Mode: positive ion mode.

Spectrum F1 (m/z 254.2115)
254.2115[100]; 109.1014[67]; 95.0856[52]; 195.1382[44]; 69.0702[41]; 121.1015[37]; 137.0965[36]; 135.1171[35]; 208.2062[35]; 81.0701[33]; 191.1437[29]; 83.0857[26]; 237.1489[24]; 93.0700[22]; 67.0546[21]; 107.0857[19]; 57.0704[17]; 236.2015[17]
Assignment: The ion is C15H28NO2+. Eluted at 4.3 min.
Assigned peaks: 57.0704 = C4H9+; 67.0546 = C5H7+; 69.0702 = C5H9+; 81.0701 = C6H9+; 83.0857 = C6H11+; 93.0700 = C7H9+; 95.0856 = C7H11+; 107.0857 = C8H11+; 109.1014 = C8H13+; 121.1015 = C9H13+; 135.1171 = C10H15+; 137.0965 = C9H13O+; 191.1437 = C13H19O+ (C2H9NO lost); 195.1382 = C12H19O2+ (C3H9N lost); 208.2062 = C14H26N+ (CH2O2 lost); 236.2015 = C15H26NO+ (H2O lost); 254.2115 = precursor

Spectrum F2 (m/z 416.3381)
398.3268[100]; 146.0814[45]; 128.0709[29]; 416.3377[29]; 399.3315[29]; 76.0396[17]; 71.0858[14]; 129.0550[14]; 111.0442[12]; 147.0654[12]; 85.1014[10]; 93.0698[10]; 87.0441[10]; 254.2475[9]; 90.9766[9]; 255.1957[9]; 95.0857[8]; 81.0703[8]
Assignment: Best ion formula, uncertain: C23H46NO5+. Eluted at 4.4 min.
Assigned peaks: 71.0858 = C5H11+; 76.0396 = C2H6NO2+; 81.0703 = C6H9+; 85.1014 = C6H13+; 87.0441 = C4H7O2+; 93.0698 = C7H9+; 95.0857 = C7H11+; 111.0442 = C6H7O2+; 128.0709 = C6H10NO2+; 129.0550 = C6H9O3+; 146.0814 = C6H12NO3+; 147.0654 = C6H11O4+; 254.2475 = C16H32NO+; 255.1957 = C15H27O3+; 398.3268 = C23H44NO4+ (H2O lost); 416.3377 = precursor

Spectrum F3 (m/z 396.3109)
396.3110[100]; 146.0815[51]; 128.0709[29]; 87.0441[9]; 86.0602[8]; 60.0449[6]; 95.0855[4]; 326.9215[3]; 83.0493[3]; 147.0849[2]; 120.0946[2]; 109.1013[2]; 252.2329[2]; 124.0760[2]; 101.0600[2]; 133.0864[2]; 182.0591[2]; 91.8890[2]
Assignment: The ion is C23H42NO4+. Eluted at 4.4 min.
Assigned peaks: 60.0449 = C2H6NO+; 83.0493 = C5H7O+; 86.0602 = C4H8NO+; 87.0441 = C4H7O2+; 95.0855 = C7H11+; 101.0600 = C5H9O2+; 109.1013 = C8H13+; 124.0760 = C7H10NO+; 128.0709 = C6H10NO2+; 146.0815 = C6H12NO3+; 252.2329 = C16H30NO+; 396.3110 = precursor

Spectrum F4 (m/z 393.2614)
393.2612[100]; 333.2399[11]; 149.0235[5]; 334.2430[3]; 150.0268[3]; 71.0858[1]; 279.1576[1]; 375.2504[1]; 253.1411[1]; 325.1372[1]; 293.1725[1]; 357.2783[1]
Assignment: Ion C21H38NaO5+, likely [M+Na]+ of C21H38O5; structure open. Eluted at 4.4 min.
Assigned peaks: 71.0858 = C5H11+; 253.1411 = C12H22NaO4+; 279.1576 = C14H24NaO4+; 293.1725 = C15H26NaO4+; 333.2399 = C19H34NaO3+ (C2H4O2 lost); 375.2504 = C21H36NaO4+ (H2O lost); 393.2612 = precursor

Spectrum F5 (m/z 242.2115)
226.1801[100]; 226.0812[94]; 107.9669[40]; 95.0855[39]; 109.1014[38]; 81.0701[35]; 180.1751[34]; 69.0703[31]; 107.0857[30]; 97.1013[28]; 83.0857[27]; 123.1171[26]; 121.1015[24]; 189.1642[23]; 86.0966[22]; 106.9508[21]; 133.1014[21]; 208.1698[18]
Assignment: The ion is C14H28NO2+. Eluted at 4.5 min.
Assigned peaks: 69.0703 = C5H9+; 81.0701 = C6H9+; 83.0857 = C6H11+; 95.0855 = C7H11+; 97.1013 = C7H13+; 107.0857 = C8H11+; 109.1014 = C8H13+; 121.1015 = C9H13+; 123.1171 = C9H15+; 133.1014 = C10H13+; 180.1751 = C12H22N+ (C2H6O2 lost); 189.1642 = C14H21+ (2 H2O + NH3 lost); 208.1698 = C13H22NO+ (CH6O lost); 226.1801 = C13H24NO2+ (CH4 lost)

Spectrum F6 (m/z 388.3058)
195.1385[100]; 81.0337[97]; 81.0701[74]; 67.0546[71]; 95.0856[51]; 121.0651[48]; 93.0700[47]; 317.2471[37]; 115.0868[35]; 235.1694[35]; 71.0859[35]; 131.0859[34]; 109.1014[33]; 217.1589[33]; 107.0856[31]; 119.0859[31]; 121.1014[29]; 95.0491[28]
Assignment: Ion C21H42NO5+, likely [M+NH4]+ of C21H38O5; structure open. Likely class: Fatty Acyls. Eluted at 4.5 min.
Assigned peaks: 67.0546 = C5H7+; 71.0859 = C5H11+; 81.0337 = C5H5O+; 81.0701 = C6H9+; 93.0700 = C7H9+; 95.0491 = C6H7O+; 95.0856 = C7H11+; 107.0856 = C8H11+; 109.1014 = C8H13+; 119.0859 = C9H11+; 121.0651 = C8H9O+; 121.1014 = C9H13+; 131.0859 = C10H11+; 195.1385 = C12H19O2+; 317.2471 = C21H33O2+ (H9NO3 lost)

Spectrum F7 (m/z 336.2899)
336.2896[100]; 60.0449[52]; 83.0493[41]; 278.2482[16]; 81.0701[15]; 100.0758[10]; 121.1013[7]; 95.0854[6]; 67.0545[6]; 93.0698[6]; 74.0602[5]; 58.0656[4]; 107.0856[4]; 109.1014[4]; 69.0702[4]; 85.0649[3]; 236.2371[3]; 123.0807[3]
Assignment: The ion is C21H38NO2+. Eluted at 4.5 min.
Assigned peaks: 58.0656 = C3H8N+; 60.0449 = C2H6NO+; 67.0545 = C5H7+; 69.0702 = C5H9+; 74.0602 = C3H8NO+; 81.0701 = C6H9+; 83.0493 = C5H7O+; 85.0649 = C5H9O+; 93.0698 = C7H9+; 95.0854 = C7H11+; 100.0758 = C5H10NO+; 107.0856 = C8H11+; 109.1014 = C8H13+; 121.1013 = C9H13+; 123.0807 = C8H11O+; 236.2371 = C16H30N+; 278.2482 = C18H32NO+ (C3H6O lost); 336.2896 = precursor

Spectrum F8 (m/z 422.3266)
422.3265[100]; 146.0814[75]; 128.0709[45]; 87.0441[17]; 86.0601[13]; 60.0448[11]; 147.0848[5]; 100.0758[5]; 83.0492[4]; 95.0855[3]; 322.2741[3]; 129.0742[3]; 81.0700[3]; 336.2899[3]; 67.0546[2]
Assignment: Best ion formula, uncertain: C25H44NO4+. Eluted at 4.5 min.
Assigned peaks: 60.0448 = C2H6NO+; 83.0492 = C5H7O+; 86.0601 = C4H8NO+; 87.0441 = C4H7O2+; 95.0855 = C7H11+; 100.0758 = C5H10NO+; 128.0709 = C6H10NO2+; 146.0814 = C6H12NO3+; 322.2741 = C20H36NO2+; 422.3265 = precursor

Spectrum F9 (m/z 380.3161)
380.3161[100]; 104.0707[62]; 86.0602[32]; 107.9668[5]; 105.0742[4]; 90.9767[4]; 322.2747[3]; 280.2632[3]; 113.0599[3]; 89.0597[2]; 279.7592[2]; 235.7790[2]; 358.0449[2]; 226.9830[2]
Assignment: The ion is C23H42NO3+. Eluted at 4.5 min.
Assigned peaks: 86.0602 = C4H8NO+; 104.0707 = C4H10NO2+; 113.0599 = C6H9O2+; 280.2632 = C18H34NO+; 322.2747 = C20H36NO2+ (C3H6O lost); 380.3161 = precursor

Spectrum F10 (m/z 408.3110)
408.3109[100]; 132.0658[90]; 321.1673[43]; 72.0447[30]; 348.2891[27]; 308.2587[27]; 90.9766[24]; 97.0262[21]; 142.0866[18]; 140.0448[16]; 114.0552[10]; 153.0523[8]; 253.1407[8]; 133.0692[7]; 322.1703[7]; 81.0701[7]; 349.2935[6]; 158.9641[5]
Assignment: The ion is C24H42NO4+. Eluted at 4.6 min.
Assigned peaks: 72.0447 = C3H6NO+; 81.0701 = C6H9+; 114.0552 = C5H8NO2+; 132.0658 = C5H10NO3+; 142.0866 = C7H12NO2+; 308.2587 = C19H34NO2+; 348.2891 = C22H38NO2+ (C2H4O2 lost); 408.3109 = precursor

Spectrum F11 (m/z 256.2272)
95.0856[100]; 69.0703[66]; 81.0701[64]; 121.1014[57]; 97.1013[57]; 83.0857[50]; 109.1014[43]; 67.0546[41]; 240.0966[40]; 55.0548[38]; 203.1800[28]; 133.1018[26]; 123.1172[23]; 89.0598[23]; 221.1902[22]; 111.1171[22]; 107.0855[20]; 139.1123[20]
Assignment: The ion is C15H30NO2+. Eluted at 4.7 min.
Assigned peaks: 55.0548 = C4H7+; 67.0546 = C5H7+; 69.0703 = C5H9+; 81.0701 = C6H9+; 83.0857 = C6H11+; 95.0856 = C7H11+; 97.1013 = C7H13+; 107.0855 = C8H11+; 109.1014 = C8H13+; 111.1171 = C8H15+; 121.1014 = C9H13+; 123.1172 = C9H15+; 133.1018 = C10H13+; 139.1123 = C9H15O+; 203.1800 = C15H23+ (2 H2O + NH3 lost); 221.1902 = C15H25O+ (H2O + NH3 lost)

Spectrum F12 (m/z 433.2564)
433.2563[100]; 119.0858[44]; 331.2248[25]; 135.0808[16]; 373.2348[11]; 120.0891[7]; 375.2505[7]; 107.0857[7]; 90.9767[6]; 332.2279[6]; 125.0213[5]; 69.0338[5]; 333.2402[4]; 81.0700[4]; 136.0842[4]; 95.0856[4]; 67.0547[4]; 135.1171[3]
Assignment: Ion C23H38NaO6+, likely [M+Na]+ of C23H38O6; structure open. Eluted at 4.7 min.
Assigned peaks: 67.0547 = C5H7+; 69.0338 = C4H5O+; 81.0700 = C6H9+; 95.0856 = C7H11+; 107.0857 = C8H11+; 119.0858 = C9H11+; 125.0213 = C4H6NaO3+; 135.0808 = C9H11O+; 135.1171 = C10H15+; 331.2248 = C19H32NaO3+; 333.2402 = C19H34NaO3+; 373.2348 = C21H34NaO4+ (C2H4O2 lost); 375.2505 = C21H36NaO4+ (C2H2O2 lost); 433.2563 = precursor

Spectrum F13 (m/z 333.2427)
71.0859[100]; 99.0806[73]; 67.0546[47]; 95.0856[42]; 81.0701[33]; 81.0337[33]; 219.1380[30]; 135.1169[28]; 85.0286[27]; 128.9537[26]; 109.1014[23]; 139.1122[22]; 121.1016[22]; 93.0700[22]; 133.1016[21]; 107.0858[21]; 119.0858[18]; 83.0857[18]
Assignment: The ion is C21H33O3+. Eluted at 4.8 min.
Assigned peaks: 67.0546 = C5H7+; 71.0859 = C5H11+; 81.0337 = C5H5O+; 81.0701 = C6H9+; 83.0857 = C6H11+; 85.0286 = C4H5O2+; 93.0700 = C7H9+; 95.0856 = C7H11+; 99.0806 = C6H11O+; 107.0858 = C8H11+; 109.1014 = C8H13+; 119.0858 = C9H11+; 121.1016 = C9H13+; 133.1016 = C10H13+; 135.1169 = C10H15+; 139.1122 = C9H15O+; 219.1380 = C14H19O2+

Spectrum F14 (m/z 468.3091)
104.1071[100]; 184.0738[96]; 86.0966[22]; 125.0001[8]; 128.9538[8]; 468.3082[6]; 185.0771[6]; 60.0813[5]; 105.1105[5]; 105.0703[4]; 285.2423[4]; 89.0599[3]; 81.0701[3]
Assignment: Level 3: LPC 14:0 | C22H46NO7P | [M+H]+. Eluted at 4.8 min.
Assigned peaks: 60.0813 = C3H10N+; 86.0966 = C5H12N+; 104.1071 = C5H14NO+; 105.0703 = C8H9+; 125.0001 = C2H6O4P+; 184.0738 = C5H15NO4P+; 468.3082 = precursor

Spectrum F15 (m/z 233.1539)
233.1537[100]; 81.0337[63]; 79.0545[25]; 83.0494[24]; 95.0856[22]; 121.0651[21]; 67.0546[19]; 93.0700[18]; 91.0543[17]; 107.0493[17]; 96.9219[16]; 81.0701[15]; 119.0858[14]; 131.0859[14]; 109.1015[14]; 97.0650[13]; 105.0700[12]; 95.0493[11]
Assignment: The ion is C15H21O2+. Eluted at 4.8 min.
Assigned peaks: 67.0546 = C5H7+; 79.0545 = C6H7+; 81.0337 = C5H5O+; 81.0701 = C6H9+; 83.0494 = C5H7O+; 91.0543 = C7H7+; 93.0700 = C7H9+; 95.0493 = C6H7O+; 95.0856 = C7H11+; 97.0650 = C6H9O+; 105.0700 = C8H9+; 107.0493 = C7H7O+; 109.1015 = C8H13+; 119.0858 = C9H11+; 121.0651 = C8H9O+; 131.0859 = C10H11+; 233.1537 = precursor

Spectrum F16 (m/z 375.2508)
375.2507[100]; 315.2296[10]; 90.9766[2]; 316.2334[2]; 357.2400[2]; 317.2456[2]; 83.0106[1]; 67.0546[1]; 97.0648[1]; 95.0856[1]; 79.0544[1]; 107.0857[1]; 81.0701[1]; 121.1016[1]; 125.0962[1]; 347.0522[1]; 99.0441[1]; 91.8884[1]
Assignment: Ion C21H36NaO4+, likely [M+Na]+ of C21H36O4; structure open. Eluted at 4.9 min.
Assigned peaks: 67.0546 = C5H7+; 79.0544 = C6H7+; 81.0701 = C6H9+; 83.0106 = C2H4NaO2+; 95.0856 = C7H11+; 97.0648 = C6H9O+; 99.0441 = C5H7O2+; 107.0857 = C8H11+; 121.1016 = C9H13+; 125.0962 = C8H13O+; 315.2296 = C19H32NaO2+ (C2H4O2 lost); 317.2456 = C19H34NaO2+ (C2H2O2 lost); 357.2400 = C21H34NaO3+ (H2O lost); 375.2507 = precursor

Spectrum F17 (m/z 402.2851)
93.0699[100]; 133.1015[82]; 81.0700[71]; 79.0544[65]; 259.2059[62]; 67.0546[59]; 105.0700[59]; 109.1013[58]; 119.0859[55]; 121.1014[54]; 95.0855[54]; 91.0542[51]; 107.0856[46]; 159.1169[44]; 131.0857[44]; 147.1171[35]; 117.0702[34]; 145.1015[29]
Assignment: Ion C21H40NO6+, likely [M+NH4]+ of C21H36O6; structure open. Eluted at 4.9 min.
Assigned peaks: 67.0546 = C5H7+; 79.0544 = C6H7+; 81.0700 = C6H9+; 91.0542 = C7H7+; 93.0699 = C7H9+; 95.0855 = C7H11+; 105.0700 = C8H9+; 107.0856 = C8H11+; 109.1013 = C8H13+; 117.0702 = C9H9+; 119.0859 = C9H11+; 121.1014 = C9H13+; 131.0857 = C10H11+; 133.1015 = C10H13+; 145.1015 = C11H13+; 147.1171 = C11H15+; 159.1169 = C12H15+; 259.2059 = C18H27O+

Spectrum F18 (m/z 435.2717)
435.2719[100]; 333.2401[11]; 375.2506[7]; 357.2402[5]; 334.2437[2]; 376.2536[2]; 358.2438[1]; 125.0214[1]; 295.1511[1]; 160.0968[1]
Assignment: Ion C23H40NaO6+, likely [M+Na]+ of C23H40O6; structure open. Eluted at 4.9 min.
Assigned peaks: 125.0214 = C4H6NaO3+; 295.1511 = C14H24NaO5+; 333.2401 = C19H34NaO3+; 357.2402 = C21H34NaO3+ (C2H6O3 lost); 375.2506 = C21H36NaO4+ (C2H4O2 lost); 435.2719 = precursor

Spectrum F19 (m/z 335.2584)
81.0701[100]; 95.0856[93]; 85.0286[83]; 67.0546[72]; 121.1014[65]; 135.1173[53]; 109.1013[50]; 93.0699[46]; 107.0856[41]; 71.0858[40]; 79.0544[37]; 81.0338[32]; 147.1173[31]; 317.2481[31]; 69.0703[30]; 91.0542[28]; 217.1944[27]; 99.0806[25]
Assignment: The ion is C21H35O3+. Eluted at 4.9 min.
Assigned peaks: 67.0546 = C5H7+; 69.0703 = C5H9+; 71.0858 = C5H11+; 79.0544 = C6H7+; 81.0338 = C5H5O+; 81.0701 = C6H9+; 85.0286 = C4H5O2+; 91.0542 = C7H7+; 93.0699 = C7H9+; 95.0856 = C7H11+; 99.0806 = C6H11O+; 107.0856 = C8H11+; 109.1013 = C8H13+; 121.1014 = C9H13+; 135.1173 = C10H15+; 147.1173 = C11H15+; 317.2481 = C21H33O2+ (H2O lost)

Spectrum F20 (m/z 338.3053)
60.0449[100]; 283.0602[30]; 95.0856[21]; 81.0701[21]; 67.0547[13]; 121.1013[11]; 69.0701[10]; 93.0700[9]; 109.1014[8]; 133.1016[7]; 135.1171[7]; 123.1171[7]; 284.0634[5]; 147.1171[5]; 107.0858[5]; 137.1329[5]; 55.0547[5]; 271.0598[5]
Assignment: The ion is C21H40NO2+. Eluted at 5.0 min.
Assigned peaks: 55.0547 = C4H7+; 60.0449 = C2H6NO+; 67.0547 = C5H7+; 69.0701 = C5H9+; 81.0701 = C6H9+; 93.0700 = C7H9+; 95.0856 = C7H11+; 107.0858 = C8H11+; 109.1014 = C8H13+; 121.1013 = C9H13+; 123.1171 = C9H15+; 133.1016 = C10H13+; 135.1171 = C10H15+; 137.1329 = C10H17+; 147.1171 = C11H15+

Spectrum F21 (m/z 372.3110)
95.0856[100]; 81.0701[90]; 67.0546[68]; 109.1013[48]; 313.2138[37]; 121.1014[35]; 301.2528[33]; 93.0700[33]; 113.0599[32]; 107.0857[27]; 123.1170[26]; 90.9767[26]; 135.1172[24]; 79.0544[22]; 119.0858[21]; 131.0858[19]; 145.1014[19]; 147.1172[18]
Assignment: Ion C21H42NO4+, likely [M+NH4]+ of C21H38O4; structure open. Eluted at 5.0 min.
Assigned peaks: 67.0546 = C5H7+; 79.0544 = C6H7+; 81.0701 = C6H9+; 93.0700 = C7H9+; 95.0856 = C7H11+; 107.0857 = C8H11+; 109.1013 = C8H13+; 113.0599 = C6H9O2+; 119.0858 = C9H11+; 121.1014 = C9H13+; 123.1170 = C9H15+; 131.0858 = C10H11+; 135.1172 = C10H15+; 145.1014 = C11H13+; 147.1172 = C11H15+; 301.2528 = C21H33O+ (H9NO3 lost)

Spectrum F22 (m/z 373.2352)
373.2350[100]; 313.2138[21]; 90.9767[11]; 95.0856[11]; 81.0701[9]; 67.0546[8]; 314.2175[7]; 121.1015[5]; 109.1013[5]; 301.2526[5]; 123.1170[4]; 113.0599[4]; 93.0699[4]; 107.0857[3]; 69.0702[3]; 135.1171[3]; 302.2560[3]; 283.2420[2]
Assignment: Ion C21H34NaO4+, likely [M+Na]+ of C21H34O4; structure open. Eluted at 5.0 min.
Assigned peaks: 67.0546 = C5H7+; 69.0702 = C5H9+; 81.0701 = C6H9+; 93.0699 = C7H9+; 95.0856 = C7H11+; 107.0857 = C8H11+; 109.1013 = C8H13+; 113.0599 = C6H9O2+; 121.1015 = C9H13+; 123.1170 = C9H15+; 135.1171 = C10H15+; 313.2138 = C19H30NaO2+ (C2H4O2 lost); 373.2350 = precursor

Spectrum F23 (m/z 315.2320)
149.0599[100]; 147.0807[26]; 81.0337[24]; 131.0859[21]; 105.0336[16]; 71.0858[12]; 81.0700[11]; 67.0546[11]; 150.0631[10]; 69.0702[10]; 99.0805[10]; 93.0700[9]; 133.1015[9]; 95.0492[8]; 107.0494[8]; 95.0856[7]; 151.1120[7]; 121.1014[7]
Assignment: The ion is C21H31O2+. Eluted at 5.0 min.
Assigned peaks: 67.0546 = C5H7+; 69.0702 = C5H9+; 71.0858 = C5H11+; 81.0337 = C5H5O+; 81.0700 = C6H9+; 93.0700 = C7H9+; 95.0492 = C6H7O+; 95.0856 = C7H11+; 99.0805 = C6H11O+; 105.0336 = C7H5O+; 107.0494 = C7H7O+; 121.1014 = C9H13+; 131.0859 = C10H11+; 133.1015 = C10H13+; 147.0807 = C10H11O+; 149.0599 = C9H9O2+; 151.1120 = C10H15O+

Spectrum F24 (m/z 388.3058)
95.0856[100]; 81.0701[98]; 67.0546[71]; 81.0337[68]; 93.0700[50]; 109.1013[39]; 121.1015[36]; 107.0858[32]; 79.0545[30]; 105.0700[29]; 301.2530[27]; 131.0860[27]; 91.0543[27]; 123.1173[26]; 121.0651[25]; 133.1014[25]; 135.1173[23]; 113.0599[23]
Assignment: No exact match. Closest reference: MG 18:3 ([M+NH4]+ 370.2952), shifted by +18.0106 (+H2O). That gives C21H42NO5+. The scaffold is a hypothesis. Eluted at 5.0 min.
Assigned peaks: 79.0545 = C6H7+; 81.0701 = C6H9+; 91.0543 = C7H7+; 93.0700 = C7H9+; 95.0856 = C7H11+; 105.0700 = C8H9+; 107.0858 = C8H11+; 109.1013 = C8H13+; 121.0651 = C8H9O+; 121.1015 = C9H13+; 123.1173 = C9H15+; 131.0860 = C10H11+; 133.1014 = C10H13+; 135.1173 = C10H15+

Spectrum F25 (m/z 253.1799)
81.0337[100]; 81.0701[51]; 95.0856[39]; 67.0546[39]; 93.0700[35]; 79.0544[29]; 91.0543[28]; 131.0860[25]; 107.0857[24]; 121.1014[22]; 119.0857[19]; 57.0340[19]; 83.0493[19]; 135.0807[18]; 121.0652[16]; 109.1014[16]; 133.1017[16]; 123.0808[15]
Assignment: The ion is C15H25O3+. Eluted at 5.1 min.
Assigned peaks: 57.0340 = C3H5O+; 67.0546 = C5H7+; 79.0544 = C6H7+; 81.0337 = C5H5O+; 81.0701 = C6H9+; 83.0493 = C5H7O+; 91.0543 = C7H7+; 93.0700 = C7H9+; 95.0856 = C7H11+; 107.0857 = C8H11+; 109.1014 = C8H13+; 119.0857 = C9H11+; 121.0652 = C8H9O+; 121.1014 = C9H13+; 123.0808 = C8H11O+; 131.0860 = C10H11+; 133.1017 = C10H13+; 135.0807 = C9H11O+

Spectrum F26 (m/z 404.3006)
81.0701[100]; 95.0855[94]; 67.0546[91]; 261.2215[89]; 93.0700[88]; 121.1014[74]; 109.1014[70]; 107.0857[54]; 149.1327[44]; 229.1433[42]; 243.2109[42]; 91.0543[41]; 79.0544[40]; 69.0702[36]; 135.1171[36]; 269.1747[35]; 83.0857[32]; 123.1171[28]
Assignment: Ion C21H42NO6+, likely [M+NH4]+ of C21H38O6; structure open. Eluted at 5.2 min.
Assigned peaks: 67.0546 = C5H7+; 69.0702 = C5H9+; 79.0544 = C6H7+; 81.0701 = C6H9+; 83.0857 = C6H11+; 91.0543 = C7H7+; 93.0700 = C7H9+; 95.0855 = C7H11+; 107.0857 = C8H11+; 109.1014 = C8H13+; 121.1014 = C9H13+; 123.1171 = C9H15+; 135.1171 = C10H15+; 149.1327 = C11H17+; 229.1433 = C12H21O4+; 243.2109 = C18H27+; 261.2215 = C18H29O+

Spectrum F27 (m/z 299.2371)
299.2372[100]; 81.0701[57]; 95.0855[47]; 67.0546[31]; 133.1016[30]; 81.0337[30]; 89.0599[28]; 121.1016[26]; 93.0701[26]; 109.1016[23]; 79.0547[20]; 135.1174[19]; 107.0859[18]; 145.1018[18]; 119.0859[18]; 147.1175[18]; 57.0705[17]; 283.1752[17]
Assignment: The ion is C21H31O+. Eluted at 5.2 min.
Assigned peaks: 57.0705 = C4H9+; 67.0546 = C5H7+; 79.0547 = C6H7+; 81.0337 = C5H5O+; 81.0701 = C6H9+; 93.0701 = C7H9+; 95.0855 = C7H11+; 107.0859 = C8H11+; 109.1016 = C8H13+; 119.0859 = C9H11+; 121.1016 = C9H13+; 133.1016 = C10H13+; 135.1174 = C10H15+; 145.1018 = C11H13+; 147.1175 = C11H15+; 299.2372 = precursor

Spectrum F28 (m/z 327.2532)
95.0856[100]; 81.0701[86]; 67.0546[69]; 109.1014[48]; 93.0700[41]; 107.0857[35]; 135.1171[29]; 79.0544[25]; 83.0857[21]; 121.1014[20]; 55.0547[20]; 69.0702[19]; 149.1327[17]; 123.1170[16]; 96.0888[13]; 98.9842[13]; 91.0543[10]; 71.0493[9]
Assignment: Ion C19H35O4+, likely [M+H]+ of C19H34O4; structure open. Eluted at 5.3 min.
Assigned peaks: 55.0547 = C4H7+; 67.0546 = C5H7+; 69.0702 = C5H9+; 71.0493 = C4H7O+; 79.0544 = C6H7+; 81.0701 = C6H9+; 83.0857 = C6H11+; 91.0543 = C7H7+; 93.0700 = C7H9+; 95.0856 = C7H11+; 107.0857 = C8H11+; 109.1014 = C8H13+; 121.1014 = C9H13+; 123.1170 = C9H15+; 135.1171 = C10H15+; 149.1327 = C11H17+

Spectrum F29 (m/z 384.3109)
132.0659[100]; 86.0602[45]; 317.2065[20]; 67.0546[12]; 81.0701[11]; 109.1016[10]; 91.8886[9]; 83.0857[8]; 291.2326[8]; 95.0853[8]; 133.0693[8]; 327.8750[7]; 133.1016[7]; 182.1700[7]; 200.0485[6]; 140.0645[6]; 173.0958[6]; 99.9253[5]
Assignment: The ion is C22H42NO4+. Likely class: Carboxylic acids and derivatives. Eluted at 5.3 min.
Assigned peaks: 67.0546 = C5H7+; 81.0701 = C6H9+; 83.0857 = C6H11+; 86.0602 = C4H8NO+; 95.0853 = C7H11+; 109.1016 = C8H13+; 132.0659 = C5H10NO3+; 133.1016 = C10H13+; 173.0958 = C12H13O+; 291.2326 = C19H31O2+ (C3H11NO2 lost)

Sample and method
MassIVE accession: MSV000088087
